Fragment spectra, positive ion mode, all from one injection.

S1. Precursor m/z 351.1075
109.0283 (2), 119.0531 (42), 119.1186 (9), 147.0440 (100, C9H7O2+), 148.0511 (7), 190.9832 (3), 201.0552 (2)
-> The ion is C17H19O8+. Likely class: Cinnamic acids and derivatives. Confidence 1.00. RT = 21 s Energy setting: 20.

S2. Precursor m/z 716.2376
109.0283 (9, C6H5O2+), 127.0333 (14), 127.0410 (26), 147.0450 (100, C9H7O2+), 148.0472 (9), 169.0485 (16, C8H9O4+), 169.0558 (7), 170.0624 (3), 187.0599 (13, C8H11O5+), 187.0680 (11), 227.0672 (5), 229.0701 (24, C10H13O6+), 255.0643 (4, C15H11O4+), 273.0747 (21, C15H13O5+), 315.0651 (6, C20H11O4+), 315.0847 (31, C17H15O6+), 316.1030 (2), 393.1054 (14), 393.1302 (8, C30H17O+), 394.1264 (5), 395.1232 (4)
-> The ion is C31H42NO18+. Likely class: Carboxylic acids and derivatives. Confidence 0.99. RT = 21 s Energy setting: 20.

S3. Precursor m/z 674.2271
109.0292 (6, C6H5O2+), 127.0424 (21), 147.0448 (100, C9H7O2+), 148.0477 (7), 149.0462 (4), 169.0496 (4), 187.0663 (3), 191.8541 (2), 229.0851 (2), 230.0716 (2), 247.0794 (6), 273.0778 (9), 315.0869 (3), 320.2717 (3), 351.1099 (6), 393.1005 (3), 393.1243 (7, C12H25O14+)
-> The ion is C29H40NO17+. Likely class: Carboxylic acids and derivatives. Confidence 1.00. RT = 23 s Energy setting: 20.

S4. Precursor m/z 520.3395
104.1083 (3), 124.9933 (4), 124.9985 (3), 184.0405 (3), 184.0730 (100, C5H15NO4P+), 185.0697 (4), 257.3035 (3), 325.7764 (6), 369.8399 (9), 520.3367 (3, precursor)
-> LPC 18:2, C26H50NO7P, [M+H]+; lysophosphatidylcholine by its class-specific fragments. RT = 96 s Energy setting: 20.

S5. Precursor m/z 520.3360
104.1074 (39, C5H14NO+), 124.9931 (4), 125.0089 (3), 173.1277 (4), 184.0721 (100, C5H15NO4P+), 185.0718 (10), 338.2714 (3), 502.3217 (4), 520.3325 (13)
-> [M+H]+ of LPC 18:2, C26H50NO7P (rule-based lipid annotation). RT = 101 s Energy setting: 20.

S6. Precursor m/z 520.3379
104.0678 (2), 104.0964 (13), 104.1059 (32, C5H14NO+), 124.9974 (4), 125.0045 (7), 184.0396 (5, C11H6NO2+), 184.0751 (100, C12H10NO+), 185.0790 (5), 459.1942 (2), 502.3065 (4), 502.3284 (4), 505.3612 (6), 520.3399 (10, precursor)
-> LPC 18:2, C26H50NO7P, [M+H]+; lysophosphatidylcholine by its class-specific fragments. RT = 102 s Energy setting: 20.

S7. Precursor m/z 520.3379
104.1073 (48, C5H14NO+), 104.1155 (15), 105.1116 (17), 124.9888 (3), 124.9969 (4), 161.1267 (3), 164.0143 (3), 166.0552 (9), 166.0716 (4), 184.0732 (100, C5H15NO4P+), 185.0793 (18), 186.0743 (2), 423.8095 (2), 443.2713 (2), 502.3211 (11), 503.3303 (3)
-> LPC 18:2, C26H50NO7P, [M+H]+; lysophosphatidylcholine by its class-specific fragments. RT = 103 s Energy setting: 20.

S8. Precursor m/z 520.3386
104.1064 (43, C5H14NO+), 124.9980 (9), 184.0744 (100), 185.0715 (7), 185.0850 (3), 258.1017 (4), 502.3050 (6), 502.3440 (4), 520.3376 (5, precursor)
-> lysophosphatidylcholine; LPC 18:2; C26H50NO7P; [M+H]+. RT = 103 s Energy setting: 20.

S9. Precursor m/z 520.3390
104.1084 (29), 105.1104 (5), 125.0006 (6, C2H6O4P+), 166.0665 (3), 184.0734 (100, C5H15NO4P+), 258.1013 (2), 337.2714 (7, C21H37O3+ (loss of C5H14NO4P)), 502.3327 (8, C26H49NO6P+ (loss of H2O)), 503.3382 (5), 504.3610 (35), 520.3356 (9, precursor)
-> Lipid: LPC 18:2 (C26H50NO7P, [M+H]+). RT = 104 s Energy setting: 20.

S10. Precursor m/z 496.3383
104.1068 (94, C5H14NO+), 105.1114 (9), 105.1179 (3), 109.1021 (3), 123.1135 (3), 124.9981 (10), 166.0716 (3), 184.0656 (43), 184.0760 (100, C12H10NO+), 185.0724 (7), 186.0754 (4, C8H12NO4+), 313.2624 (2), 313.2838 (5), 419.2628 (2), 478.3337 (14), 479.3172 (2), 496.3391 (27, precursor)
-> The ion is C24H51NO7P+. Likely class: Glycerophospholipids. Confidence 0.99. RT = 112 s Energy setting: 20.

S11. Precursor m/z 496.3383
104.1066 (52, C5H14NO+), 124.9939 (6), 125.1664 (2), 165.8762 (2), 184.0721 (100, C5H15NO4P+), 185.0734 (11), 313.2689 (5), 419.2523 (2), 478.3259 (8, C24H49NO6P+ (loss of H2O)), 480.3407 (2)
-> [M+H]+ of LPC 16:0, C24H50NO7P (rule-based lipid annotation). RT = 112 s Energy setting: 20.

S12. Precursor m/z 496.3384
104.1064 (50, C5H14NO+), 125.0025 (10), 184.0329 (3), 184.0726 (100, C5H15NO4P+), 185.0733 (6), 313.2721 (3), 478.3093 (2), 496.3325 (6)
-> Lipid: LPC 16:0 (C24H50NO7P, [M+H]+). RT = 113 s Energy setting: 20.

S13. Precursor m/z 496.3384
104.1070 (82, C5H14NO+), 124.9939 (3), 125.0064 (3), 163.0189 (3), 166.0692 (9), 184.0733 (100, C5H15NO4P+), 185.0830 (2), 186.0838 (3), 478.2886 (2), 478.3213 (8), 479.1888 (3), 479.3321 (6), 496.3415 (15, precursor)
-> lysophosphatidylcholine; LPC 16:0; C24H50NO7P; [M+H]+. RT = 113 s Energy setting: 20.

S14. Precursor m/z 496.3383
103.8678 (2), 104.1060 (100, C5H14NO+), 105.1148 (4), 116.1210 (2), 125.0016 (20), 184.0675 (64), 184.0762 (91, C12H10NO+), 185.0789 (10), 258.1099 (6, C8H21NO6P+), 313.2546 (6, C22H33O+ (loss of C2H18NO6P)), 313.2859 (4), 419.2623 (7), 478.3375 (5), 496.3377 (14, precursor)
-> The ion is C24H51NO7P+. Likely class: Glycerophospholipids. Confidence 0.99. RT = 113 s Energy setting: 20.

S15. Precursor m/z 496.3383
104.1062 (62, C5H14NO+), 105.1097 (4), 124.9947 (6), 125.0033 (3), 166.0617 (3), 184.0734 (100, C5H15NO4P+), 186.0611 (4), 478.3304 (6, C24H49NO6P+ (loss of H2O))
-> lysophosphatidylcholine; LPC 16:0; C24H50NO7P; [M+H]+. Branching and the place of the chain on the backbone are not determined. RT = 114 s Energy setting: 20.

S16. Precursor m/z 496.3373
104.1076 (70, C5H14NO+), 105.1046 (2), 124.9996 (14, C2H6O4P+), 163.0139 (3), 184.0736 (100, C5H15NO4P+), 185.0736 (10), 258.1132 (3), 478.3268 (6, C24H49NO6P+ (loss of H2O)), 496.3389 (16, precursor)
-> Fragments are those of a lysophosphatidylcholine. Mass fits LPC 16:0, C24H50NO7P, as [M+H]+. RT = 114 s Energy setting: 20.

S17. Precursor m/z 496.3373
104.1072 (80, C5H14NO+), 105.1098 (3), 125.0011 (12), 166.0597 (4), 184.0723 (100, C5H15NO4P+), 185.0752 (3), 314.2759 (2), 471.4465 (5), 478.3136 (5), 478.3321 (4), 479.3326 (2), 496.3355 (13, precursor)
-> Level 3: LPC 16:0 | C24H50NO7P | [M+H]+. RT = 114 s Energy setting: 20.

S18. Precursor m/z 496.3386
104.1007 (15), 104.1070 (62, C5H14NO+), 105.1106 (6), 124.9948 (10), 125.0017 (12), 166.0623 (3), 184.0739 (100, C5H15NO4P+), 185.0671 (4), 185.0809 (11, C9H13O4+), 259.1145 (3), 313.2671 (7), 478.3251 (11), 479.3341 (3)
-> LPC 16:0, C24H50NO7P, [M+H]+; lysophosphatidylcholine by its class-specific fragments. RT = 115 s Energy setting: 20.

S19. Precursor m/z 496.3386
104.1066 (48, C5H14NO+), 105.1100 (4), 124.9974 (14), 125.0045 (5), 184.0727 (100, C5H15NO4P+), 185.0741 (4), 313.2632 (3), 478.3239 (10), 479.3310 (2)
-> Fragments are those of a lysophosphatidylcholine. Mass fits LPC 16:0, C24H50NO7P, as [M+H]+. RT = 115 s Energy setting: 20.

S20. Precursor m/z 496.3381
104.1072 (64, C5H14NO+), 105.1099 (7), 125.0009 (15, C2H6O4P+), 166.0597 (2), 184.0726 (100, C5H15NO4P+), 185.0710 (2), 185.0805 (4, C9H13O4+), 186.0763 (2), 313.2767 (3), 478.3224 (4), 479.3221 (3), 496.3357 (15, precursor)
-> Lipid: LPC 16:0 (C24H50NO7P, [M+H]+). RT = 115 s Energy setting: 20.

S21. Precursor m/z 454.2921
107.1384 (4), 118.0857 (4, C5H12NO2+), 123.1135 (4), 137.1306 (5), 283.2657 (4), 313.2770 (100), 314.2799 (9), 393.2451 (4)
-> [M+H]+ of LPE 16:0, C21H44NO7P (rule-based lipid annotation). RT = 115 s Energy setting: 20.

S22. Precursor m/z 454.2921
137.0998 (3), 142.0325 (5), 155.0098 (4), 155.0166 (3), 217.8400 (4), 257.2540 (3), 282.2749 (9), 283.2821 (6), 313.2758 (100, C19H37O3+ (loss of C2H8NO4P)), 314.2558 (3), 314.2792 (10), 435.3763 (4)
-> Lipid: LPE 16:0 (C21H44NO7P, [M+H]+). RT = 116 s Energy setting: 20.

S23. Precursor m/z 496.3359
104.1066 (76, C5H14NO+), 105.1088 (5), 124.9991 (16, C2H6O4P+), 166.0704 (3), 184.0730 (100, C5H15NO4P+), 185.0752 (8), 239.2416 (2), 313.2771 (3), 478.3208 (6), 496.3292 (15)
-> Fragments are those of a lysophosphatidylcholine. Mass fits LPC 16:0, C24H50NO7P, as [M+H]+. RT = 116 s Energy setting: 20.

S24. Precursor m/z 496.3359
104.1071 (44, C5H14NO+), 105.1121 (2), 125.0014 (7), 166.0632 (3), 184.0742 (100, C5H15NO4P+), 185.0718 (2), 185.8095 (4), 313.2764 (9), 478.3231 (4), 496.3399 (17, precursor)
-> LPC 16:0, C24H50NO7P, [M+H]+; lysophosphatidylcholine by its class-specific fragments. RT = 116 s Energy setting: 20.

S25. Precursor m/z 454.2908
124.0214 (4), 137.1311 (4), 155.0089 (11), 173.0221 (6), 198.0442 (4), 214.0934 (4), 217.0662 (6), 282.2668 (6), 282.2867 (6), 283.2802 (6), 313.2729 (100, C19H37O3+ (loss of C2H8NO4P)), 313.2899 (42), 314.2747 (33), 314.2970 (7), 316.8435 (3), 393.2371 (9)
-> lysophosphatidylethanolamine; LPE 16:0; C21H44NO7P; [M+H]+. RT = 116 s Energy setting: 20.

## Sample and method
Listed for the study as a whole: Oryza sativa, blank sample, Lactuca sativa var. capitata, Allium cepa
Acquired on: Waters Xevo G2 Q-Tof
Sample metadata: tissue: pericarp; organism: Musa x paradisiaca
Project: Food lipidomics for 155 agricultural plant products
